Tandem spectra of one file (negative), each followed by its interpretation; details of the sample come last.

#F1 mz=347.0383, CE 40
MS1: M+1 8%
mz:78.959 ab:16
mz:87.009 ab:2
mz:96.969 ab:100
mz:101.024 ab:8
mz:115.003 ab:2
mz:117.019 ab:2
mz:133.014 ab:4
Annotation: Best formula C9H17O12P as [M-H]-; not identified further. Elutes at 820 s.
Peak assignments: 101.024: C4H5O3- | 96.969: H2O4P- | 78.959: O3P-

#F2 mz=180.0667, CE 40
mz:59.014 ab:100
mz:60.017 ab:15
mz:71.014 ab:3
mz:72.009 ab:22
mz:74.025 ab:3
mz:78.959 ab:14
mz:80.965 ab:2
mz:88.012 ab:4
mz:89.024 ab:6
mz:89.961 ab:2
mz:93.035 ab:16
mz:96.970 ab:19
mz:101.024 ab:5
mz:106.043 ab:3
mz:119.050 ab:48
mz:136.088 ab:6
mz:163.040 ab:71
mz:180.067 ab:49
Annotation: Level 4: C9H11NO3 | [M-H]-. Elutes at 816 s.
Peak assignments: 180.067: C9H10NO3- (precursor) | 163.040: C9H7O3- (NH3 lost) | 119.050: C8H7O- (CH3NO2 lost) | 101.024: C4H5O3- (C5H5N lost) | 93.035: C6H5O- (C3H5NO2 lost) | 89.024: C3H5O3- (C6H5N lost) | 72.009: C2H2NO2- | 59.014: C2H3O2-

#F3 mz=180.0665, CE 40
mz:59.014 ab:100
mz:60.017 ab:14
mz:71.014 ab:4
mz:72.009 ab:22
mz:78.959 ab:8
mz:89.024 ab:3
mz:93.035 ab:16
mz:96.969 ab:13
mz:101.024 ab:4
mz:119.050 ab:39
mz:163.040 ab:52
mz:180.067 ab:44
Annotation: Unassigned. Elutes at 874 s.

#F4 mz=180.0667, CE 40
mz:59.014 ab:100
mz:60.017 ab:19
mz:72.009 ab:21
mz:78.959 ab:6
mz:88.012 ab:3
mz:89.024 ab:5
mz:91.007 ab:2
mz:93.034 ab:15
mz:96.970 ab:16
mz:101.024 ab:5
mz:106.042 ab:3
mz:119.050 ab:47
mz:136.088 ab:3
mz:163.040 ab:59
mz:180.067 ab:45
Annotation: Unknown. Elutes at 863 s.

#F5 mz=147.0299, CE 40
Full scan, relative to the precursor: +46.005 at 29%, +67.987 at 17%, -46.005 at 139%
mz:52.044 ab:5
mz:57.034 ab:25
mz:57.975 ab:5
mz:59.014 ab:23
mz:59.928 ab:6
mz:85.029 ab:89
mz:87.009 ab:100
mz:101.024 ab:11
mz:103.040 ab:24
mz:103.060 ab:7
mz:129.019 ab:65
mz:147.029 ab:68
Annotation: Putatively Citramalic acid (C5H8O5, [M-H]-): CC(O)(CC(=O)O)C(=O)O. Compound class: Lipids and lipid-like molecules / Fatty Acyls. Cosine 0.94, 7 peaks. Elutes at 831 s.
Peak assignments: 147.029: C5H7O5- (precursor) | 129.019: C5H5O4- (H2O lost) | 103.040: C4H7O3- (CO2 lost) | 101.024: C4H5O3- (CH2O2 lost) | 87.009: C3H3O3- (C2H4O2 lost) | 85.029: C4H5O2- (CH2O3 lost) | 59.014: C2H3O2- acetate or sugar cross-ring ion | 57.034: C3H5O- (C2H2O4 lost)

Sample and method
Study organism: Homo sapiens
Mass spectrometer: Thermo Q Exactive Plus Orbitrap
Sample metadata: material: Brain; chromatography: HILIC; Water''s Xbridge amide (100 x 3mm, 3.5 um)
Project: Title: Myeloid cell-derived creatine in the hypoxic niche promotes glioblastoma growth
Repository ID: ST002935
